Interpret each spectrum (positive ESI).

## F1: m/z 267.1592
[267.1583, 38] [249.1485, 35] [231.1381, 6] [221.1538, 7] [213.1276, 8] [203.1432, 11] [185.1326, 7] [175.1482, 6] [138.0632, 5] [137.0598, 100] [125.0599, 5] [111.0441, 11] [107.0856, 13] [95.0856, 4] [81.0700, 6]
The ion is C15H23O4+. Estimated probability 1.00. Retention 325 s.
Assigned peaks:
  81.0700 = C6H9+
  95.0856 = C7H11+
  107.0856 = C8H11+
  111.0441 = C6H7O2+
  125.0599 = C7H9O2+
  137.0598 = C8H9O2+
  175.1482 = C13H19+ (C2H4O4 lost)
  185.1326 = C14H17+ (CH6O4 lost)
  203.1432 = C14H19O+ (CH2O2 + H2O lost)
  213.1276 = C15H17O+ (3 H2O lost)
  221.1538 = C14H21O2+ (CH2O2 lost)
  231.1381 = C15H19O2+ (2 H2O lost)
  249.1485 = C15H21O3+ (H2O lost)
  267.1583 = precursor

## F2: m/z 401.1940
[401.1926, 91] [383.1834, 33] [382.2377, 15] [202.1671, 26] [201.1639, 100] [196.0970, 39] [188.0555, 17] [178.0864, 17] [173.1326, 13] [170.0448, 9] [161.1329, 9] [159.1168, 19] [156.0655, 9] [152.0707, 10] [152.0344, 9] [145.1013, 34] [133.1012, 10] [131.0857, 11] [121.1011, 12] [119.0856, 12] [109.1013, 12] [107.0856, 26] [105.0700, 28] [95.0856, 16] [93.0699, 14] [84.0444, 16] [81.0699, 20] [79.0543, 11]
C21H30NaO6+; most likely C21H30O6 as [M+Na]+. No structure assigned. Estimated probability 0.91. Retention 326 s.
Possible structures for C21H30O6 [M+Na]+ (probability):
  6-beta-Hydroxycortisol, CC12CCC(=O)C=C1C(O)CC1C2C(O)CC2(C)C1CCC2(O)C(=O)CO: 8%
  18-hydroxycortisol, CC12CCC(=O)C=C1CCC1C2C(O)CC2(CO)C1CCC2(O)C(=O)CO: 5%
  none of these: 87%
Assigned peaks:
  79.0543 = C6H7+
  81.0699 = C6H9+
  93.0699 = C7H9+
  95.0856 = C7H11+
  105.0700 = C8H9+
  107.0856 = C8H11+
  109.1013 = C8H13+
  119.0856 = C9H11+
  131.0857 = C10H11+
  133.1012 = C10H13+
  145.1013 = C11H13+
  159.1168 = C12H15+
  161.1329 = C12H17+
  173.1326 = C13H17+
  201.1639 = C15H21+
  383.1834 = C21H28NaO5+ (H2O lost)
  401.1926 = precursor

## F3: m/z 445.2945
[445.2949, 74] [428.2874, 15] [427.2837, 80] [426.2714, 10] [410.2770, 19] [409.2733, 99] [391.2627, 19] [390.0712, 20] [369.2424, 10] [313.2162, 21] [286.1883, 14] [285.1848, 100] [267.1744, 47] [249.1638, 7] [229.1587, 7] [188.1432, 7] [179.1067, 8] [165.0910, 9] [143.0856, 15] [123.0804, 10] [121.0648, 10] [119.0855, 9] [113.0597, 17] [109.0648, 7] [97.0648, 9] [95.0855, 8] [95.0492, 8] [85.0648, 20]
The ion is C27H41O5+. Estimated probability 1.00. Retention 326 s.
Assigned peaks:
  85.0648 = C5H9O+
  95.0492 = C6H7O+
  95.0855 = C7H11+
  97.0648 = C6H9O+
  109.0648 = C7H9O+
  113.0597 = C6H9O2+
  119.0855 = C9H11+
  121.0648 = C8H9O+
  123.0804 = C8H11O+
  143.0856 = C11H11+
  165.0910 = C10H13O2+
  179.1067 = C11H15O2+
  229.1587 = C16H21O+
  267.1744 = C19H23O+
  285.1848 = C19H25O2+
  313.2162 = C21H29O2+
  369.2424 = C24H33O3+ (C3H8O2 lost)
  391.2627 = C27H35O2+ (3 H2O lost)
  409.2733 = C27H37O3+ (2 H2O lost)
  427.2837 = C27H39O4+ (H2O lost)
  445.2949 = precursor

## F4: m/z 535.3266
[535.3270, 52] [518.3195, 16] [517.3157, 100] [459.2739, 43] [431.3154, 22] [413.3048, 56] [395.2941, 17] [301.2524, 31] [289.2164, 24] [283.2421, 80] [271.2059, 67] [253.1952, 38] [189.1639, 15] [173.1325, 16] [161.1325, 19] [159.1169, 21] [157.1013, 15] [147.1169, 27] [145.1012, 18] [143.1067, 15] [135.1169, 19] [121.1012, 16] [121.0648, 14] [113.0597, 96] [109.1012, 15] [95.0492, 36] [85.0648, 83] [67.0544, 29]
The ion is C30H47O8+. Class: Steroids and steroid derivatives. Estimated probability 0.99. Retention 327 s.
Assigned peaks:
  67.0544 = C5H7+
  85.0648 = C5H9O+
  95.0492 = C6H7O+
  109.1012 = C8H13+
  113.0597 = C6H9O2+
  121.0648 = C8H9O+
  135.1169 = C10H15+
  143.1067 = C8H15O2+
  145.1012 = C11H13+
  147.1169 = C11H15+
  157.1013 = C12H13+
  159.1169 = C12H15+
  161.1325 = C12H17+
  173.1325 = C13H17+
  189.1639 = C14H21+
  253.1952 = C19H25+
  271.2059 = C19H27O+
  283.2421 = C21H31+
  289.2164 = C19H29O2+
  301.2524 = C21H33O+
  395.2941 = C27H39O2+
  413.3048 = C27H41O3+
  431.3154 = C27H43O4+
  459.2739 = C27H39O6+ (C3H8O2 lost)
  517.3157 = C30H45O7+ (H2O lost)
  535.3270 = precursor

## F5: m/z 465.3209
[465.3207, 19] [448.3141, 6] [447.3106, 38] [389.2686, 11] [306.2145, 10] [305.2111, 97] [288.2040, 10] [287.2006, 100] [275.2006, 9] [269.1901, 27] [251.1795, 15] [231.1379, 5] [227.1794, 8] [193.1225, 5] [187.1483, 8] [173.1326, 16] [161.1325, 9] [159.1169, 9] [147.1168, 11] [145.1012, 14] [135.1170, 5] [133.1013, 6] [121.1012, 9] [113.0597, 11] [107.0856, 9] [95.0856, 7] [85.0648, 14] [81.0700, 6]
The ion is C27H45O6+. Class: Steroids and steroid derivatives. Estimated probability 1.00. Retention 328 s.
Assigned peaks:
  81.0700 = C6H9+
  85.0648 = C5H9O+
  95.0856 = C7H11+
  107.0856 = C8H11+
  113.0597 = C6H9O2+
  133.1013 = C10H13+
  135.1170 = C10H15+
  145.1012 = C11H13+
  147.1168 = C11H15+
  159.1169 = C12H15+
  161.1325 = C12H17+
  173.1326 = C13H17+
  187.1483 = C14H19+
  193.1225 = C12H17O2+
  227.1794 = C17H23+
  231.1379 = C15H19O2+
  251.1795 = C19H23+
  275.2006 = C18H27O2+
  287.2006 = C19H27O2+
  305.2111 = C19H29O3+
  389.2686 = C24H37O4+ (C3H8O2 lost)
  447.3106 = C27H43O5+ (H2O lost)
  465.3207 = precursor

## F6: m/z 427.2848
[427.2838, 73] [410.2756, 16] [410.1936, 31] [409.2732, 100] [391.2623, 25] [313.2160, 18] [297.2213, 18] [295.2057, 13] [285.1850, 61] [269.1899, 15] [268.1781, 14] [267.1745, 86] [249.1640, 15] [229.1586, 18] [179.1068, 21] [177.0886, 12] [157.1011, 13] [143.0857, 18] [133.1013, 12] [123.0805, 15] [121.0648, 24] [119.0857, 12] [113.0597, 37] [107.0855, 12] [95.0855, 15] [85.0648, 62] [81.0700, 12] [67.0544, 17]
The ion is C27H39O4+. Class: Steroids and steroid derivatives. Estimated probability 0.99. Retention 329 s.
Assigned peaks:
  67.0544 = C5H7+
  81.0700 = C6H9+
  85.0648 = C5H9O+
  95.0855 = C7H11+
  107.0855 = C8H11+
  113.0597 = C6H9O2+
  119.0857 = C9H11+
  121.0648 = C8H9O+
  123.0805 = C8H11O+
  133.1013 = C10H13+
  143.0857 = C11H11+
  157.1011 = C12H13+
  179.1068 = C11H15O2+
  229.1586 = C16H21O+
  249.1640 = C19H21+
  267.1745 = C19H23O+
  269.1899 = C19H25O+
  285.1850 = C19H25O2+
  295.2057 = C21H27O+
  297.2213 = C21H29O+
  313.2160 = C21H29O2+
  391.2623 = C27H35O2+ (2 H2O lost)
  409.2732 = C27H37O3+ (H2O lost)
  427.2838 = precursor

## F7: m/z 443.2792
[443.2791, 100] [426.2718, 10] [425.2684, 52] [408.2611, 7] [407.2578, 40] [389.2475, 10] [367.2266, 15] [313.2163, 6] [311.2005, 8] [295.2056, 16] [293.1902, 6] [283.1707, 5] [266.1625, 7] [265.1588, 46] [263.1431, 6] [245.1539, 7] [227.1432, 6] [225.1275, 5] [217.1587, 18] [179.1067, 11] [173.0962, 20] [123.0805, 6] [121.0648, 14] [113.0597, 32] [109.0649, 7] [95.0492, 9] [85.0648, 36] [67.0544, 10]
The ion is C27H39O5+. Estimated probability 1.00. Retention 329 s.
Assigned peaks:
  67.0544 = C5H7+
  85.0648 = C5H9O+
  95.0492 = C6H7O+
  109.0649 = C7H9O+
  113.0597 = C6H9O2+
  121.0648 = C8H9O+
  123.0805 = C8H11O+
  173.0962 = C12H13O+
  179.1067 = C11H15O2+
  217.1587 = C15H21O+
  225.1275 = C16H17O+
  227.1432 = C16H19O+
  245.1539 = C16H21O2+
  265.1588 = C19H21O+
  293.1902 = C21H25O+
  295.2056 = C21H27O+
  311.2005 = C21H27O2+
  313.2163 = C21H29O2+
  367.2266 = C24H31O3+ (C3H8O2 lost)
  389.2475 = C27H33O2+ (3 H2O lost)
  407.2578 = C27H35O3+ (2 H2O lost)
  425.2684 = C27H37O4+ (H2O lost)
  443.2791 = precursor

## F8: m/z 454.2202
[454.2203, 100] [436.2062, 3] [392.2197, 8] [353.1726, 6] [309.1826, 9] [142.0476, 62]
C24H33NNaO6+; most likely C24H33NO6 as [M+Na]+. No structure assigned. Estimated probability 0.99. Retention 330 s.
Assigned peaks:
  142.0476 = C4H9NNaO3+
  309.1826 = C19H26NaO2+
  353.1726 = C20H26NaO4+
  392.2197 = C23H31NNaO3+ (CH2O3 lost)
  454.2203 = precursor

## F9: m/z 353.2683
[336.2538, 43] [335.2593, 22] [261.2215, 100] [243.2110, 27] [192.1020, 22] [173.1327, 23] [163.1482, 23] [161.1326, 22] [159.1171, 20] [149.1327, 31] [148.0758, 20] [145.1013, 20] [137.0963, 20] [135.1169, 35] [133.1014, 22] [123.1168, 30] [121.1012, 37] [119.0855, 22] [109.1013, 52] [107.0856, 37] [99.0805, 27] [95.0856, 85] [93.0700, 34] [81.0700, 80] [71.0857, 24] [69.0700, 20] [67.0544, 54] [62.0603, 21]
Lipid MG 18:3 (C21H36O4, [M+H]+); chains and positions are not fixed. Estimated probability 0.92. Retention 331 s.
Assigned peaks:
  67.0544 = C5H7+
  69.0700 = C5H9+
  71.0857 = C5H11+
  81.0700 = C6H9+
  93.0700 = C7H9+
  95.0856 = C7H11+
  99.0805 = C6H11O+
  107.0856 = C8H11+
  109.1013 = C8H13+
  119.0855 = C9H11+
  123.1168 = C9H15+
  133.1014 = C10H13+
  135.1169 = C10H15+
  137.0963 = C9H13O+
  145.1013 = C11H13+
  149.1327 = C11H17+
  159.1171 = C12H15+
  161.1326 = C12H17+
  163.1482 = C12H19+
  173.1327 = C13H17+
  243.2110 = C18H27+
  261.2215 = C18H29O+ (C3H8O3 lost)
  335.2593 = C21H35O3+ (H2O lost)

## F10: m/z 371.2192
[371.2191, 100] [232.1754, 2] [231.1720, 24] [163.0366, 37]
C21H32NaO4+; most likely C21H32O4 as [M+Na]+. No structure assigned. Estimated probability 0.91. Retention 331 s.
Possible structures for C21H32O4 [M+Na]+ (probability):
  ACTG toxin B, CC(C)=CCC=C(C)C1CCC(C)(O)C1CC1=C(O)CCC(O)C1=O: 6%
  CC(C)=CCCC(C)C1(O)CCC2(C)OC3=C(CC21)C(=O)C(O)CC3: 6%
  Tricycloalternarene I, CC(C)=CCCC(C)(O)C1CCC2(C)OC3=C(CC12)C(=O)C(O)CC3: 4%
  none of these: 84%
Assigned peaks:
  163.0366 = C7H8NaO3+
  231.1720 = C14H24NaO+
  371.2191 = precursor

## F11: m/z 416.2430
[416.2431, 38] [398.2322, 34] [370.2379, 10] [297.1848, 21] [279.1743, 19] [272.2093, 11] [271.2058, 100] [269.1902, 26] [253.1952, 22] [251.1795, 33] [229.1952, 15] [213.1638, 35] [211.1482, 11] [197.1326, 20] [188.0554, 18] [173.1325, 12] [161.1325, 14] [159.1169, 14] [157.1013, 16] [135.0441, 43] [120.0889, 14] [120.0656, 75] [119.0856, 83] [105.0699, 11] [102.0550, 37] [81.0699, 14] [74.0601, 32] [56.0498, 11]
The ion is C24H34NO5+. Estimated probability 0.99. Retention 332 s.
Assigned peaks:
  56.0498 = C3H6N+
  74.0601 = C3H8NO+
  81.0699 = C6H9+
  102.0550 = C4H8NO2+
  105.0699 = C8H9+
  119.0856 = C9H11+
  120.0656 = C4H10NO3+
  135.0441 = C8H7O2+
  157.1013 = C12H13+
  159.1169 = C12H15+
  161.1325 = C12H17+
  173.1325 = C13H17+
  188.0554 = C7H10NO5+
  197.1326 = C15H17+
  211.1482 = C16H19+
  213.1638 = C16H21+
  229.1952 = C17H25+
  251.1795 = C19H23+
  253.1952 = C19H25+
  269.1902 = C19H25O+
  271.2058 = C19H27O+
  279.1743 = C20H23O+
  297.1848 = C20H25O2+
  370.2379 = C23H32NO3+ (CH2O2 lost)
  398.2322 = C24H32NO4+ (H2O lost)
  416.2431 = precursor

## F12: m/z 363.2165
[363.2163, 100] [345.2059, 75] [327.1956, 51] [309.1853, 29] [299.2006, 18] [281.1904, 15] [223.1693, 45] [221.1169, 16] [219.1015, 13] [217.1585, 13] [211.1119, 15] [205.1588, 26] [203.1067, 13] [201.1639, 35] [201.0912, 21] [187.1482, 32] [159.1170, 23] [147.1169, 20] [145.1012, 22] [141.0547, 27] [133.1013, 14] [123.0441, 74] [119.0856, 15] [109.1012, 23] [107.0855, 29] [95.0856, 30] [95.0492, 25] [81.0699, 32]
C21H31O5+; most likely C21H30O5 as [M+H]+. No structure assigned. Class: Prenol lipids. Estimated probability 0.95. Retention 333 s.
Possible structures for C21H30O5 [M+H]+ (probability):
  Tricycloalternarene K, CC(CCCC(C)C1=CCC2(C)OC3=C(CC12)C(=O)CCC3O)C(=O)O: 8%
  CC(CCCC(C)C1=CCC2(C)OC3=C(CC12)C(=O)C(O)CC3)C(=O)O: 4%
  CC(C=O)=CCCC(C)C1=CCC(C)(O)C1CC1=C(O)CCC(O)C1=O: 3%
  none of these: 85%
Assigned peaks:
  81.0699 = C6H9+
  95.0492 = C6H7O+
  95.0856 = C7H11+
  107.0855 = C8H11+
  109.1012 = C8H13+
  119.0856 = C9H11+
  123.0441 = C7H7O2+
  133.1013 = C10H13+
  141.0547 = C7H9O3+
  145.1012 = C11H13+
  147.1169 = C11H15+
  159.1170 = C12H15+
  187.1482 = C14H19+
  201.0912 = C13H13O2+
  201.1639 = C15H21+
  203.1067 = C13H15O2+
  205.1588 = C14H21O+
  217.1585 = C15H21O+
  219.1015 = C13H15O3+
  221.1169 = C13H17O3+
  223.1693 = C14H23O2+
  281.1904 = C20H25O+ (CH6O4 lost)
  299.2006 = C20H27O2+ (CH2O2 + H2O lost)
  309.1853 = C21H25O2+ (3 H2O lost)
  327.1956 = C21H27O3+ (2 H2O lost)
  345.2059 = C21H29O4+ (H2O lost)
  363.2163 = precursor

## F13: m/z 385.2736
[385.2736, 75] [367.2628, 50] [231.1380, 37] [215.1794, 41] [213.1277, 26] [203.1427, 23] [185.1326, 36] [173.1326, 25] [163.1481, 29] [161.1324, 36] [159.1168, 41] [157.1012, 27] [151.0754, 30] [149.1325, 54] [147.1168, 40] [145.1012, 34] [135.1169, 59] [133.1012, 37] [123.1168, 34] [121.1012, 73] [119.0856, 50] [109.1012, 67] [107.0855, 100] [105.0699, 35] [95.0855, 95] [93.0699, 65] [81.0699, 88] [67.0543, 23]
The ion is C25H37O3+. Class: Prenol lipids. Estimated probability 1.00. Retention 334 s.
Assigned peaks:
  67.0543 = C5H7+
  81.0699 = C6H9+
  93.0699 = C7H9+
  95.0855 = C7H11+
  105.0699 = C8H9+
  107.0855 = C8H11+
  109.1012 = C8H13+
  119.0856 = C9H11+
  123.1168 = C9H15+
  133.1012 = C10H13+
  135.1169 = C10H15+
  145.1012 = C11H13+
  147.1168 = C11H15+
  149.1325 = C11H17+
  151.0754 = C9H11O2+
  157.1012 = C12H13+
  159.1168 = C12H15+
  161.1324 = C12H17+
  163.1481 = C12H19+
  173.1326 = C13H17+
  185.1326 = C14H17+
  203.1427 = C14H19O+
  213.1277 = C15H17O+
  215.1794 = C16H23+
  231.1380 = C15H19O2+
  367.2628 = C25H35O2+ (H2O lost)
  385.2736 = precursor

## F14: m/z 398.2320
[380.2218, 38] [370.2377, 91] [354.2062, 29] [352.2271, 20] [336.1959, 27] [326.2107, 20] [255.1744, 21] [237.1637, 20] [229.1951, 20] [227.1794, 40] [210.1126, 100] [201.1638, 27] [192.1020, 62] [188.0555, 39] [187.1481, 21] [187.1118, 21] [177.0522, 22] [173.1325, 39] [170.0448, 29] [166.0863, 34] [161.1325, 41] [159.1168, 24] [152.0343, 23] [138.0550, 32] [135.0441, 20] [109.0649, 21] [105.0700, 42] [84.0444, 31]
Unassigned. Retention 334 s.

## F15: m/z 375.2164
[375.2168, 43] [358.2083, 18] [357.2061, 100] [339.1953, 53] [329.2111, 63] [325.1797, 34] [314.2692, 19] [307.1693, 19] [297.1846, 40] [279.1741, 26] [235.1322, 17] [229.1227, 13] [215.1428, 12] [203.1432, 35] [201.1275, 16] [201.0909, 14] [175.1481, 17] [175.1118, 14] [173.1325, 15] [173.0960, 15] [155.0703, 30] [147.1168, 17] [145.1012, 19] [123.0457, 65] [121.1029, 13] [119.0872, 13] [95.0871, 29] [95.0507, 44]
C22H31O5+; most likely C22H30O5 as [M+H]+. No structure assigned. Class: Prenol lipids. Estimated probability 0.98. Retention 334 s.
Assigned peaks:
  145.1012 = C11H13+
  147.1168 = C11H15+
  155.0703 = C8H11O3+
  173.0960 = C12H13O+
  173.1325 = C13H17+
  175.1118 = C12H15O+
  175.1481 = C13H19+
  201.0909 = C13H13O2+
  201.1275 = C14H17O+
  203.1432 = C14H19O+
  215.1428 = C15H19O+
  229.1227 = C15H17O2+
  235.1322 = C14H19O3+
  279.1741 = C20H23O+ (C2H8O4 lost)
  297.1846 = C20H25O2+ (C2H6O3 lost)
  307.1693 = C21H23O2+ (CH8O3 lost)
  325.1797 = C21H25O3+ (CH6O2 lost)
  329.2111 = C21H29O3+ (CH2O2 lost)
  339.1953 = C22H27O3+ (2 H2O lost)
  357.2061 = C22H29O4+ (H2O lost)
  375.2168 = precursor

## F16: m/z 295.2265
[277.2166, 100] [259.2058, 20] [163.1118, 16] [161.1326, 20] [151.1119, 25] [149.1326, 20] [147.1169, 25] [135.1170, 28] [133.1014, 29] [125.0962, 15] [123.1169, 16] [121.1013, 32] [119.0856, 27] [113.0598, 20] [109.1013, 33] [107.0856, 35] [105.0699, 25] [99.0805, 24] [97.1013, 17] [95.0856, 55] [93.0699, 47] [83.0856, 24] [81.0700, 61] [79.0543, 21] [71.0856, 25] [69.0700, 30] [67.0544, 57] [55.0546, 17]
The ion is C18H31O3+. Estimated probability 1.00. Retention 335 s.
Assigned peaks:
  55.0546 = C4H7+
  67.0544 = C5H7+
  69.0700 = C5H9+
  71.0856 = C5H11+
  79.0543 = C6H7+
  81.0700 = C6H9+
  83.0856 = C6H11+
  93.0699 = C7H9+
  95.0856 = C7H11+
  97.1013 = C7H13+
  99.0805 = C6H11O+
  105.0699 = C8H9+
  107.0856 = C8H11+
  109.1013 = C8H13+
  113.0598 = C6H9O2+
  119.0856 = C9H11+
  123.1169 = C9H15+
  125.0962 = C8H13O+
  133.1014 = C10H13+
  135.1170 = C10H15+
  147.1169 = C11H15+
  149.1326 = C11H17+
  151.1119 = C10H15O+
  161.1326 = C12H17+
  163.1118 = C11H15O+
  259.2058 = C18H27O+ (2 H2O lost)
  277.2166 = C18H29O2+ (H2O lost)

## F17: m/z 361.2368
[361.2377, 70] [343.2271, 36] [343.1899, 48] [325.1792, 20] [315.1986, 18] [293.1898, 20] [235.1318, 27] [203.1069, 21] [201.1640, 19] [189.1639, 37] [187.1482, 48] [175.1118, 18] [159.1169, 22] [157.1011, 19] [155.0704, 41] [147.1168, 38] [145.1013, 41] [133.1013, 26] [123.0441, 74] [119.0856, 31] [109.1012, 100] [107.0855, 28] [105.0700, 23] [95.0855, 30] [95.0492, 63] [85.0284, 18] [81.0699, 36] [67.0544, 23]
The ion is C22H33O4+. Class: Prenol lipids. Estimated probability 1.00. Retention 336 s.
Assigned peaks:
  67.0544 = C5H7+
  81.0699 = C6H9+
  85.0284 = C4H5O2+
  95.0492 = C6H7O+
  95.0855 = C7H11+
  105.0700 = C8H9+
  107.0855 = C8H11+
  109.1012 = C8H13+
  119.0856 = C9H11+
  123.0441 = C7H7O2+
  133.1013 = C10H13+
  145.1013 = C11H13+
  147.1168 = C11H15+
  155.0704 = C8H11O3+
  157.1011 = C12H13+
  159.1169 = C12H15+
  175.1118 = C12H15O+
  187.1482 = C14H19+
  189.1639 = C14H21+
  201.1640 = C15H21+
  203.1069 = C13H15O2+
  293.1898 = C21H25O+ (CH8O3 lost)
  343.2271 = C22H31O3+ (H2O lost)
  361.2377 = precursor

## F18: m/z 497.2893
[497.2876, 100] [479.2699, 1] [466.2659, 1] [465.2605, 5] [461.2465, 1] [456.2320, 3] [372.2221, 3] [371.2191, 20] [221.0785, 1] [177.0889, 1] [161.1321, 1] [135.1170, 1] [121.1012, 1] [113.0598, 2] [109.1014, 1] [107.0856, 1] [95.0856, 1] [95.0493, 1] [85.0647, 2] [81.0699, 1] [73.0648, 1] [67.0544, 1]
C28H42NaO6+; most likely C28H42O6 as [M+Na]+. No structure assigned. Estimated probability 0.94. Retention 336 s.
Assigned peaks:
  67.0544 = C5H7+
  73.0648 = C4H9O+
  81.0699 = C6H9+
  85.0647 = C5H9O+
  95.0493 = C6H7O+
  95.0856 = C7H11+
  107.0856 = C8H11+
  109.1014 = C8H13+
  113.0598 = C6H9O2+
  135.1170 = C10H15+
  161.1321 = C12H17+
  177.0889 = C9H14NaO2+
  221.0785 = C10H14NaO4+
  371.2191 = C21H32NaO4+
  465.2605 = C27H38NaO5+ (CH4O lost)
  497.2876 = precursor

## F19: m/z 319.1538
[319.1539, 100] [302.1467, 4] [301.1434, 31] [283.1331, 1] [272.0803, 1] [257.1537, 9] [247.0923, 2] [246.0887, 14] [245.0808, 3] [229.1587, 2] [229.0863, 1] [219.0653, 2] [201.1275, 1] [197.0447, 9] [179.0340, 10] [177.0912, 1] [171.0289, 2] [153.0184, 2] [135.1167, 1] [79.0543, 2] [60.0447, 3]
C18H23O5+; most likely C18H22O5 as [M+H]+. No structure assigned. Estimated probability 0.94. Retention 338 s.
Assigned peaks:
  79.0543 = C6H7+
  135.1167 = C10H15+
  153.0184 = C7H5O4+
  171.0289 = C7H7O5+
  177.0912 = C11H13O2+
  179.0340 = C9H7O4+
  197.0447 = C9H9O5+
  201.1275 = C14H17O+
  219.0653 = C12H11O4+
  229.0863 = C14H13O3+ (C4H10O2 lost)
  229.1587 = C16H21O+ (C2H2O4 lost)
  245.0808 = C14H13O4+ (C4H10O lost)
  246.0887 = C14H14O4+•
  257.1537 = C17H21O2+ (CH2O3 lost)
  283.1331 = C18H19O3+ (2 H2O lost)
  301.1434 = C18H21O4+ (H2O lost)
  319.1539 = precursor

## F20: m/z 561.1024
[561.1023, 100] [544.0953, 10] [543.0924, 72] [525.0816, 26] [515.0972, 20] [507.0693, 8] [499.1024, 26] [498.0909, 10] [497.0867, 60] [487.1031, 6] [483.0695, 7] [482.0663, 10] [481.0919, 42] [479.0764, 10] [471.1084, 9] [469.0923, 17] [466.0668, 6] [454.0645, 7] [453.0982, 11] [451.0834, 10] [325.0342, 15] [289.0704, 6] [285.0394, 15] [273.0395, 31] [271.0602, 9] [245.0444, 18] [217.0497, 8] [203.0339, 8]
C29H21O12+; most likely C29H20O12 as [M+H]+. No structure assigned. Estimated probability 0.98. Retention 338 s.
Possible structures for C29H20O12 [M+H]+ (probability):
  Alternarlactone B, COc1cc(O)c2c(c1)C1=CC(=O)C3(O)Oc4c(O)cc5oc(=O)c6c(O)cc(OC)cc6c5c4C3C1(C)OC2=O: 13%
  Verrulactone E, COc1cc(O)c2c(c1)C1=CC(=O)C3(O)c4c(OC)cc(O)c5c(=O)oc6cc(O)c(O)c(c6c45)C3C1(C)OC2=O: 10%
  none of these: 77%
Assigned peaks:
  203.0339 = C11H7O4+
  217.0497 = C12H9O4+
  245.0444 = C13H9O5+
  271.0602 = C15H11O5+
  273.0395 = C14H9O6+
  285.0394 = C15H9O6+
  289.0704 = C15H13O6+
  325.0342 = C17H9O7+
  453.0982 = C27H17O7+
  469.0923 = C27H17O8+ (C2H4O4 lost)
  471.1084 = C27H19O8+ (C2H2O4 lost)
  479.0764 = C28H15O8+ (CH6O4 lost)
  481.0919 = C28H17O8+ (CH4O4 lost)
  483.0695 = C27H15O9+ (C2H6O3 lost)
  487.1031 = C27H19O9+ (C2H2O3 lost)
  497.0867 = C28H17O9+ (CH2O2 + H2O lost)
  499.1024 = C28H19O9+ (CH2O3 lost)
  515.0972 = C28H19O10+ (CH2O2 lost)
  525.0816 = C29H17O10+ (2 H2O lost)
  543.0924 = C29H19O11+ (H2O lost)
  561.1023 = precursor

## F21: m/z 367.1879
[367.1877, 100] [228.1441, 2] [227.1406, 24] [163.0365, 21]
C21H28NaO4+; most likely C21H28O4 as [M+Na]+. No structure assigned. Estimated probability 0.90. Retention 339 s.
Possible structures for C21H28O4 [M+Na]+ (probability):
  CC1CC(=O)C2=C(O1)OC1(C)CCC3C(C)(C)C=CC(=O)C3(C)C1C2: 16%
  CC1CC2=C(CC3C(C)(CCC4C(C)(C)C=CC(=O)C43C)O2)C(=O)O1: 9%
  CC(C=O)=CCCC(C)C1=CCC2(C)OC3=C(CC12)C(=O)CCC3O: 5%
  none of these: 70%
Assigned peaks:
  163.0365 = C7H8NaO3+
  227.1406 = C14H20NaO+
  367.1877 = precursor

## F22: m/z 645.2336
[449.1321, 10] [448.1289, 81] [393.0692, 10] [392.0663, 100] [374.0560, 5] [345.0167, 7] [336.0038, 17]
No annotation. Retention 340 s.

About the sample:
Organism: Alternaria
MS platform: Q Exactive
Time: 3 weeks
Material: fungal culture extract
Method: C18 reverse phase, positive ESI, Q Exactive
Extract: ethyl acetate
Study: Chemical and Genetic Fungal Diversity
Repository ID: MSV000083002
